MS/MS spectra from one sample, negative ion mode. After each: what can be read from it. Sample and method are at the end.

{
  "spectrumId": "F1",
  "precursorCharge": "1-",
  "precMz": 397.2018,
  "ions": {"113.025": [93, "C5H5O3-"], "123.045": [102, "C7H7O2-"], "153.056": [19, "C8H9O3-"], "167.071": [18, "C9H11O3-"], "243.102": [19, "C15H15O3- (C9H14O2 lost)"], "337.181": [17, "C22H25O3- (C2H4O2 lost)"], "353.170": 21, "353.219": 26, "355.191": [65, "C22H27O4- (C2H2O lost)"], "397.202": [999, "precursor"]}
}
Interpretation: The ion is C24H29O5-.

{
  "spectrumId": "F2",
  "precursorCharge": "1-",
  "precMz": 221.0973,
  "ions": {"115.055": [91, "C9H7- (C7H6O lost)"], "130.043": 45, "143.050": [762, "C10H7O- (C6H6 lost)"], "191.087": [158, "C15H11- (CH2O lost)"], "203.087": [298, "C16H11- (H2O lost)"], "206.074": 49, "221.098": [999, "precursor"]}
}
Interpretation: Ion C16H13O-, likely [M-H]- of C16H14O; structure open.
Structure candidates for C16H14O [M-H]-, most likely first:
OC1=Cc2ccccc2C(c2ccccc2)C1 (in silico) 7%
OC1=Cc2ccccc2CC1c1ccccc1 (in silico) 6%
2-benzylidene-1,3-dihydroinden-1-ol, OC1C(=Cc2ccccc2)Cc2ccccc21 4%
1-phenyl-2H-naphthalen-1-ol, OC1(c2ccccc2)CC=Cc2ccccc21 3%
other 80%

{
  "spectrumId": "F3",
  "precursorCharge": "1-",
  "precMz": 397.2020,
  "ions": {"113.024": [19, "C5H5O3-"], "123.045": [20, "C7H7O2-"], "151.076": [6, "C9H11O2-"], "167.071": [6, "C9H11O3-"], "259.134": [13, "C16H19O3- (C8H10O2 lost)"], "311.202": [13, "C21H27O2- (C3H2O3 lost)"], "353.174": 8, "353.215": 31, "355.192": [78, "C22H27O4- (C2H2O lost)"], "397.202": [999, "precursor"]}
}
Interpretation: Ion C24H29O5-, likely [M-H]- of C24H30O5; structure open.

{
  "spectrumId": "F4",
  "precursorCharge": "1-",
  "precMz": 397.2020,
  "ions": {"123.045": [73, "C7H7O2-"], "311.202": [36, "C21H27O2- (C3H2O3 lost)"], "337.181": [28, "C22H25O3- (C2H4O2 lost)"], "353.175": 33, "353.214": 26, "355.192": [397, "C22H27O4- (C2H2O lost)"], "369.171": [26, "C22H25O5- (C2H4 lost)"], "397.202": [999, "precursor"]}
}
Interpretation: The ion is C24H29O5-.

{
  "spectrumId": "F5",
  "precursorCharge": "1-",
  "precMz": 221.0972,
  "ions": {"115.055": [87, "C9H7- (C7H6O lost)"], "130.043": 49, "143.050": [736, "C10H7O- (C6H6 lost)"], "191.087": [165, "C15H11- (CH2O lost)"], "203.087": [309, "C16H11- (H2O lost)"], "206.074": 49, "219.082": 51, "221.097": [999, "precursor"]}
}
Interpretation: Ion C16H13O-, likely [M-H]- of C16H14O; structure open.
Structure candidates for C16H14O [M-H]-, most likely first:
OC1=Cc2ccccc2C(c2ccccc2)C1 (in silico) 7%
OC1=Cc2ccccc2CC1c1ccccc1 (in silico) 6%
2-benzylidene-1,3-dihydroinden-1-ol, OC1C(=Cc2ccccc2)Cc2ccccc21 4%
1-phenyl-2H-naphthalen-1-ol, OC1(c2ccccc2)CC=Cc2ccccc21 3%
other 80%

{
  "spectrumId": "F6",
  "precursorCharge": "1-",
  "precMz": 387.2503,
  "ions": {"74.025": [184, "C2H4NO2-"], "87.056": [246, "C3H7N2O-"], "113.072": [30, "C5H9N2O-"], "129.067": [29, "C5H9N2O2-"], "143.082": [105, "C6H11N2O2-"], "173.057": [43, "C6H9N2O4-"], "187.072": [153, "C7H11N2O4-"], "286.202": [40, "C15H28NO4- (C4H7NO2 lost)"], "343.224": [436, "C17H31N2O5- (C2H4O lost)"], "387.251": [999, "precursor"]}
}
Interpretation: Ion C19H35N2O6-, likely [M-H]- of C19H36N2O6; structure open. Likely class: Carboxylic acids and derivatives.
Structure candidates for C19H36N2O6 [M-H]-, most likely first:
CCCCCCCCCCC(O)CC(=O)NCC(=O)NC(C(=O)O)C(C)O (in silico) 11%
CCCCCCCCCC(O)CC(=O)NC(C)C(=O)NC(C(=O)O)C(C)O (in silico) 6%
CCCCCCCCCCC(O)CC(=O)NC(C(=O)NCC(=O)O)C(C)O (in silico) 3%
other 80%

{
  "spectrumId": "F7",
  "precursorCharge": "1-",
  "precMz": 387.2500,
  "ions": {"74.025": [181, "C2H4NO2-"], "87.056": [250, "C3H7N2O-"], "113.072": [29, "C5H9N2O-"], "131.046": [36, "C4H7N2O3-"], "143.083": [113, "C6H11N2O2-"], "173.057": [42, "C6H9N2O4-"], "187.073": [156, "C7H11N2O4-"], "286.203": [44, "C15H28NO4- (C4H7NO2 lost)"], "343.224": [447, "C17H31N2O5- (C2H4O lost)"], "387.251": [999, "precursor"]}
}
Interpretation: The ion is C19H35N2O6-. Likely class: Carboxylic acids and derivatives.

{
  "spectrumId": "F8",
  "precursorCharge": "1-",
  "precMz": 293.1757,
  "ions": {"221.155": [700, "C14H21O2- (C3H4O2 lost)"], "236.105": [999, "C13H16O4-•"], "293.176": [672, "precursor"]}
}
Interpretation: Ion C17H25O4-, likely [M-H]- of C17H26O4; structure open.

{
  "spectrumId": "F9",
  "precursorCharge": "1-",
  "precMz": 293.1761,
  "ions": {"71.014": [79, "C3H3O2-"], "192.116": 32, "193.160": [61, "C13H21O- (C4H4O3 lost)"], "207.139": 23, "220.147": [273, "C14H20O2-•"], "221.155": [784, "C14H21O2- (C3H4O2 lost)"], "235.134": 24, "236.106": [999, "C13H16O4-•"], "249.186": 27, "293.176": [318, "precursor"]}
}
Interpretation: Ion C17H25O4-, likely [M-H]- of C17H26O4; structure open.
Structure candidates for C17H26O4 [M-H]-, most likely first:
CC(C)(C)C1=CC(O)(CCC(=O)O)C=C(C(C)(C)C)C1=O 37%
CCOC(=O)C1=CC(O)(C(C)(C)C)C(=O)C(C(C)(C)C)=C1 4%
(3,5-ditert-butyl-4-hydroxyphenyl) 3-hydroxypropanoate, CC(C)(C)c1cc(OC(=O)CCO)cc(C(C)(C)C)c1O 4%
other 55%

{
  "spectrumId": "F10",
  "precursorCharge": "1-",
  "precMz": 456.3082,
  "ions": {"58.030": [39, "C2H4NO-"], "115.052": [13, "C4H7N2O2-"], "130.087": [243, "C6H12NO2-"], "138.056": [17, "C7H8NO2-"], "185.166": [34, "C10H21N2O-"], "229.156": [38, "C11H21N2O3-"], "242.188": [129, "C12H24N3O2-"], "328.188": [97, "C15H26N3O5- (C8H16O lost)"], "438.298": [32, "C23H40N3O5- (H2O lost)"], "456.309": [999, "precursor"]}
}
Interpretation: Ion C23H42N3O6-, likely [M-H]- of C23H43N3O6; structure open.

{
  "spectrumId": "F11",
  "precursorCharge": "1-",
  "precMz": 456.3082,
  "ions": {"130.087": [169, "C6H12NO2-"], "228.172": [98, "C11H22N3O2-"], "328.188": [81, "C15H26N3O5- (C8H16O lost)"], "368.195": [82, "C18H28N2O6-•"], "456.309": [999, "precursor"]}
}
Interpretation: Ion C23H42N3O6-, likely [M-H]- of C23H43N3O6; structure open.

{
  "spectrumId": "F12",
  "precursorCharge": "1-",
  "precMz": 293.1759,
  "ions": {"221.155": [730, "C14H21O2- (C3H4O2 lost)"], "236.106": [999, "C13H16O4-•"], "293.176": [705, "precursor"]}
}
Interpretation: Ion C17H25O4-, likely [M-H]- of C17H26O4; structure open.

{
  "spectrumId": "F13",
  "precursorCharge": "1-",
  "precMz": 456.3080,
  "ions": {"58.029": [39, "C2H4NO-"], "115.051": [16, "C4H7N2O2-"], "130.087": [247, "C6H12NO2-"], "138.056": [19, "C7H8NO2-"], "185.166": [37, "C10H21N2O-"], "229.156": [40, "C11H21N2O3-"], "242.188": [135, "C12H24N3O2-"], "328.188": [117, "C15H26N3O5- (C8H16O lost)"], "438.298": [38, "C23H40N3O5- (H2O lost)"], "456.309": [999, "precursor"]}
}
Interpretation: Ion C23H42N3O6-, likely [M-H]- of C23H43N3O6; structure open.

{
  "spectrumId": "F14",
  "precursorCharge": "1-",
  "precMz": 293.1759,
  "ions": {"71.014": [84, "C3H3O2-"], "192.116": 33, "193.160": [68, "C13H21O- (C4H4O3 lost)"], "207.139": 22, "220.147": [259, "C14H20O2-•"], "221.155": [798, "C14H21O2- (C3H4O2 lost)"], "235.135": 24, "236.106": [999, "C13H16O4-•"], "249.186": 24, "293.176": [323, "precursor"]}
}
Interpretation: Ion C17H25O4-, likely [M-H]- of C17H26O4; structure open.
Structure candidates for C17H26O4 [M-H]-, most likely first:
CC(C)(C)C1=CC(O)(CCC(=O)O)C=C(C(C)(C)C)C1=O 37%
CCOC(=O)C1=CC(O)(C(C)(C)C)C(=O)C(C(C)(C)C)=C1 4%
(3,5-ditert-butyl-4-hydroxyphenyl) 3-hydroxypropanoate, CC(C)(C)c1cc(OC(=O)CCO)cc(C(C)(C)C)c1O 4%
other 55%

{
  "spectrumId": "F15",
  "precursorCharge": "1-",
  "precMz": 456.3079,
  "ions": {"58.029": [40, "C2H4NO-"], "130.087": [251, "C6H12NO2-"], "138.056": [18, "C7H8NO2-"], "185.166": [34, "C10H21N2O-"], "229.156": [40, "C11H21N2O3-"], "242.188": [138, "C12H24N3O2-"], "328.188": [102, "C15H26N3O5- (C8H16O lost)"], "368.196": 14, "438.297": [30, "C23H40N3O5- (H2O lost)"], "456.308": [999, "precursor"]}
}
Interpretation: Ion C23H42N3O6-, likely [M-H]- of C23H43N3O6; structure open.

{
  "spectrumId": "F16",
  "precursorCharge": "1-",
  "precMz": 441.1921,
  "ions": {"117.019": [49, "C4H5O4-"], "165.056": [17, "C9H9O3-"], "231.139": [27, "C15H19O2-"], "282.163": [20, "C19H22O2-•"], "295.171": [15, "C20H23O2- (C5H6O5 lost)"], "297.186": [59, "C20H25O2- (C5H4O5 lost)"], "341.176": [135, "C21H25O4- (C4H4O3 lost)"], "353.213": [149, "C23H29O3- (C2O4 lost)"], "397.202": [29, "C24H29O5- (CO2 lost)"], "441.193": [999, "precursor"]}
}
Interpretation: The ion is C25H29O7-.

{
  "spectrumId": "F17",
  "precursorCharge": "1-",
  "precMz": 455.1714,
  "ions": {"117.020": [61, "C4H5O4-"], "267.175": [52, "C19H23O- (C6H4O7 lost)"], "311.166": [88, "C20H23O3- (C5H4O5 lost)"], "355.156": [151, "C21H23O5- (C4H4O3 lost)"], "367.192": [242, "C23H27O4- (C2O4 lost)"], "411.182": [169, "C24H27O6- (CO2 lost)"], "427.176": [40, "C24H27O7- (CO lost)"], "455.172": [999, "precursor"]}
}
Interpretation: The ion is C25H27O8-. Likely class: Furopyrans.

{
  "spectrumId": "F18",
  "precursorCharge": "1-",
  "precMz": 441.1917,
  "ions": {"73.029": [53, "C3H5O2-"], "117.019": [86, "C4H5O4-"], "165.056": [31, "C9H9O3-"], "231.139": [47, "C15H19O2-"], "239.144": [26, "C17H19O-"], "297.186": [79, "C20H25O2- (C5H4O5 lost)"], "341.176": [261, "C21H25O4- (C4H4O3 lost)"], "353.212": [296, "C23H29O3- (C2O4 lost)"], "397.204": 33, "441.192": [999, "precursor"]}
}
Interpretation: The ion is C25H29O7-.

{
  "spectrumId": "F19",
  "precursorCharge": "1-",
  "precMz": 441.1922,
  "ions": {"73.029": [56, "C3H5O2-"], "117.020": [92, "C4H5O4-"], "231.140": 41, "295.170": [31, "C20H23O2- (C5H6O5 lost)"], "297.187": [55, "C20H25O2- (C5H4O5 lost)"], "313.189": 32, "341.176": [239, "C21H25O4- (C4H4O3 lost)"], "353.213": [250, "C23H29O3- (C2O4 lost)"], "397.201": 36, "441.193": [999, "precursor"]}
}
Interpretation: The ion is C25H29O7-.

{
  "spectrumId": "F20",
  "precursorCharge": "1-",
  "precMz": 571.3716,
  "ions": {"73.041": [237, "C2H5N2O-"], "74.025": [338, "C2H4NO2-"], "115.051": [140, "C4H7N2O2-"], "143.119": [202, "C7H15N2O-"], "242.187": [327, "C12H24N3O2-"], "527.346": [551, "C26H47N4O7- (C2H4O lost)"], "571.371": [999, "precursor"]}
}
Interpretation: Ion C28H51N4O8-, likely [M-H]- of C28H52N4O8; structure open.

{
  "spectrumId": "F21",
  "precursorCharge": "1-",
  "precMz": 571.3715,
  "ions": {"74.025": [70, "C2H4NO2-"], "115.051": [93, "C4H7N2O2-"], "129.067": [41, "C5H9N2O2-"], "242.188": [77, "C12H24N3O2-"], "299.209": [46, "C14H27N4O3-"], "385.209": [52, "C17H29N4O6- (C11H22O2 lost)"], "527.346": [229, "C26H47N4O7- (C2H4O lost)"], "571.372": [999, "precursor"]}
}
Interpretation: Ion C28H51N4O8-, likely [M-H]- of C28H52N4O8; structure open.

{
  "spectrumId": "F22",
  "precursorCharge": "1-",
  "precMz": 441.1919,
  "ions": {"117.019": [43, "C4H5O4-"], "231.139": [21, "C15H19O2-"], "239.144": [14, "C17H19O-"], "282.162": [19, "C19H22O2-•"], "297.186": [54, "C20H25O2- (C5H4O5 lost)"], "314.153": 13, "341.176": [137, "C21H25O4- (C4H4O3 lost)"], "353.213": [137, "C23H29O3- (C2O4 lost)"], "397.202": [20, "C24H29O5- (CO2 lost)"], "441.192": [999, "precursor"]}
}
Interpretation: The ion is C25H29O7-.

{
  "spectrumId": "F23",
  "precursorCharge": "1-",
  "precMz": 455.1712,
  "ions": {"117.019": [66, "C4H5O4-"], "267.175": [50, "C19H23O- (C6H4O7 lost)"], "311.165": [99, "C20H23O3- (C5H4O5 lost)"], "355.155": [156, "C21H23O5- (C4H4O3 lost)"], "367.192": [245, "C23H27O4- (C2O4 lost)"], "411.182": [192, "C24H27O6- (CO2 lost)"], "455.171": [999, "precursor"]}
}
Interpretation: The ion is C25H27O8-. Likely class: Furopyrans.

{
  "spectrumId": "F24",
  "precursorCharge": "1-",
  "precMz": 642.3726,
  "ions": {"281.162": [254, "C13H21N4O3-"], "299.173": [400, "C13H23N4O4-"], "552.341": [652, "C27H46N5O7- (C3H6O3 lost)"], "596.368": [999, "C29H50N5O8- (CH2O2 lost)"]}
}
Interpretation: The ion is C30H52N5O10-.

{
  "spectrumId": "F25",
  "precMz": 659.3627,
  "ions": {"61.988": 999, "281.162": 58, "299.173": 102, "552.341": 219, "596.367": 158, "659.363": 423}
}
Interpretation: No annotation.

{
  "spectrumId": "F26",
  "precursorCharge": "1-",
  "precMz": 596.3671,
  "ions": {"88.040": [208, "C3H6NO2-"], "129.067": [181, "C5H9N2O2-"], "151.088": [299, "C8H11N2O-"], "168.114": [722, "C8H14N3O-"], "225.136": [192, "C10H17N4O2-"], "293.213": [165, "C18H29O3-"], "299.173": [999, "C13H23N4O4-"], "368.194": [150, "C16H26N5O5-"], "427.293": [144, "C21H39N4O5- (C8H11NO3 lost)"], "552.341": [570, "C27H46N5O7- (C2H4O lost)"]}
}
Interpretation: Ion C29H50N5O8-, likely [M-H]- of C29H51N5O8; structure open.

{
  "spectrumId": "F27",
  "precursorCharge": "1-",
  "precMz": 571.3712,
  "ions": {"74.025": [88, "C2H4NO2-"], "115.051": [134, "C4H7N2O2-"], "242.188": [86, "C12H24N3O2-"], "299.209": [52, "C14H27N4O3-"], "385.209": [54, "C17H29N4O6- (C11H22O2 lost)"], "527.346": [205, "C26H47N4O7- (C2H4O lost)"], "571.371": [999, "precursor"]}
}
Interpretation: Ion C28H51N4O8-, likely [M-H]- of C28H52N4O8; structure open.

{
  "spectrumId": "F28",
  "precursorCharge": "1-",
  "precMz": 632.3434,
  "ions": {"129.067": [124, "C5H9N2O2-"], "151.088": [148, "C8H11N2O-"], "281.162": [451, "C13H21N4O3-"], "299.173": [650, "C13H23N4O4-"], "368.194": [131, "C16H26N5O5-"], "427.293": [164, "C21H39N4O5-"], "552.341": [867, "C27H46N5O7- (C2H5ClO lost)"], "566.356": [111, "C28H48N5O7- (CH3ClO lost)"], "596.367": [578, "C29H50N5O8- (HCl lost)"], "632.344": [999, "precursor"]}
}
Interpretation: Ion C29H51ClN5O8-, likely [M+Cl]- of C29H51N5O8; structure open.

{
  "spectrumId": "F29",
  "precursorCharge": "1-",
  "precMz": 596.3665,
  "ions": {"129.067": [106, "C5H9N2O2-"], "151.088": [162, "C8H11N2O-"], "168.114": [116, "C8H14N3O-"], "281.162": [326, "C13H21N4O3-"], "293.212": [139, "C18H29O3-"], "299.173": [889, "C13H23N4O4-"], "368.194": [161, "C16H26N5O5-"], "427.293": [127, "C21H39N4O5- (C8H11NO3 lost)"], "552.341": [999, "C27H46N5O7- (C2H4O lost)"], "596.370": [565, "precursor"]}
}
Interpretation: Ion C29H50N5O8-, likely [M-H]- of C29H51N5O8; structure open.

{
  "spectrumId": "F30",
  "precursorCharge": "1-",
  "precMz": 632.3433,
  "ions": {"129.067": [78, "C5H9N2O2-"], "151.087": [132, "C8H11N2O-"], "281.162": [401, "C13H21N4O3-"], "299.172": [562, "C13H23N4O4-"], "368.194": [123, "C16H26N5O5-"], "427.292": [175, "C21H39N4O5-"], "552.341": [997, "C27H46N5O7- (C2H5ClO lost)"], "596.367": [593, "C29H50N5O8- (HCl lost)"], "632.344": [999, "precursor"]}
}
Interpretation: Ion C29H51ClN5O8-, likely [M+Cl]- of C29H51N5O8; structure open.

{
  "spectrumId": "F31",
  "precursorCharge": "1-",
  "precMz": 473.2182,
  "ions": {"75.009": [110, "C2H3O3-"], "293.191": [121, "C21H25O- (C5H8O7 lost)"], "413.198": [107, "C24H29O6- (C2H4O2 lost)"], "431.208": [938, "C24H31O7- (C2H2O lost)"], "473.219": [999, "precursor"]}
}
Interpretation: The ion is C26H33O8-.

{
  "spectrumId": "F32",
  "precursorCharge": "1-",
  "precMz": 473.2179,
  "ions": {"75.009": [100, "C2H3O3-"], "293.191": [125, "C21H25O- (C5H8O7 lost)"], "413.198": [95, "C24H29O6- (C2H4O2 lost)"], "431.208": [935, "C24H31O7- (C2H2O lost)"], "473.218": [999, "precursor"]}
}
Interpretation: The ion is C26H33O8-.

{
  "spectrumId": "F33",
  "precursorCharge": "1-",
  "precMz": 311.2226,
  "ions": {"173.082": [58, "C8H13O4- (C10H18 lost)"], "181.124": [40, "C11H17O2- (C7H14O2 lost)"], "293.212": [112, "C18H29O3- (H2O lost)"], "311.223": [999, "precursor"]}
}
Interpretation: Ion C18H31O4-, likely [M-H]- of C18H32O4; structure open. Likely class: Fatty Acyls.

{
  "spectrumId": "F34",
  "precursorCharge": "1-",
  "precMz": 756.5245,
  "ions": {"130.062": [108, "C4H8N3O2-"], "235.182": [199, "C14H23N2O-"], "270.219": [179, "C14H28N3O2-"], "327.241": [82, "C16H31N4O3-"], "366.251": [155, "C18H32N5O3-"], "384.262": [588, "C18H34N5O4-"], "414.272": [307, "C19H36N5O5-"], "682.488": [340, "C34H64N7O7- (C3H6O2 lost)"], "712.499": [999, "C35H66N7O8- (C2H4O lost)"], "756.525": [631, "precursor"]}
}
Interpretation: The ion is C37H70N7O9-.

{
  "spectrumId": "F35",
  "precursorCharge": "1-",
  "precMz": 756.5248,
  "ions": {"130.062": [93, "C4H8N3O2-"], "235.182": [178, "C14H23N2O-"], "252.209": [79, "C14H26N3O-"], "270.219": [162, "C14H28N3O2-"], "366.251": [147, "C18H32N5O3-"], "384.262": [567, "C18H34N5O4-"], "414.273": [287, "C19H36N5O5-"], "682.488": [352, "C34H64N7O7- (C3H6O2 lost)"], "712.499": [999, "C35H66N7O8- (C2H4O lost)"], "756.526": [679, "precursor"]}
}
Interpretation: The ion is C37H70N7O9-.

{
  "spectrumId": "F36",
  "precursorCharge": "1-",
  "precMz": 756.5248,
  "ions": {"130.062": [77, "C4H8N3O2-"], "235.182": [164, "C14H23N2O-"], "270.219": [156, "C14H28N3O2-"], "327.241": [64, "C16H31N4O3-"], "366.251": [134, "C18H32N5O3-"], "384.262": [496, "C18H34N5O4-"], "414.273": [263, "C19H36N5O5-"], "682.488": [349, "C34H64N7O7- (C3H6O2 lost)"], "712.499": [999, "C35H66N7O8- (C2H4O lost)"], "756.526": [774, "precursor"]}
}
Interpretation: The ion is C37H70N7O9-.

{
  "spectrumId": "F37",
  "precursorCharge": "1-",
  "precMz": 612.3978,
  "ions": {"88.040": [127, "C3H6NO2-"], "159.078": [45, "C6H11N2O3-"], "196.109": [106, "C9H14N3O2-"], "210.125": [48, "C10H16N3O2-"], "214.120": [61, "C9H16N3O3-"], "313.188": [82, "C14H25N4O4-"], "470.262": [70, "C21H36N5O7- (C9H18O lost)"], "566.356": [165, "C28H48N5O7- (C2H6O lost)"], "612.399": [999, "precursor"]}
}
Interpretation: Ion C30H54N5O8-, likely [M-H]- of C30H55N5O8; structure open.
Structure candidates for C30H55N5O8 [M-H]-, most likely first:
CCCCCCC(C)C(O)CC(=O)NCC(=O)NC(C(=O)NC(CC(C)C)C(=O)NC(C)C(=O)NC(C)C(=O)O)C(C)C (in silico) 16%
CCCCCCCCC(O)CC(=O)NCC(=O)NC(C(=O)NC(CC(C)C)C(=O)NC(C)C(=O)NC(C)C(=O)O)C(C)C (in silico) 3%
other 81%

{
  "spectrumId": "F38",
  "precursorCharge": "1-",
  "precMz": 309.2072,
  "ions": {"113.097": [362, "C7H13O- (C11H16O3 lost)"], "151.076": [360, "C9H11O2- (C9H18O2 lost)"], "171.103": [601, "C9H15O3- (C9H14O lost)"], "195.103": [999, "C11H15O3- (C7H14O lost)"], "209.155": [823, "C13H21O2- (C5H8O2 lost)"], "265.182": [164, "C16H25O3- (C2H4O lost)"], "291.196": [480, "C18H27O3- (H2O lost)"], "309.208": [946, "precursor"]}
}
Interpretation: Ion C18H29O4-, likely [M-H]- of C18H30O4; structure open.
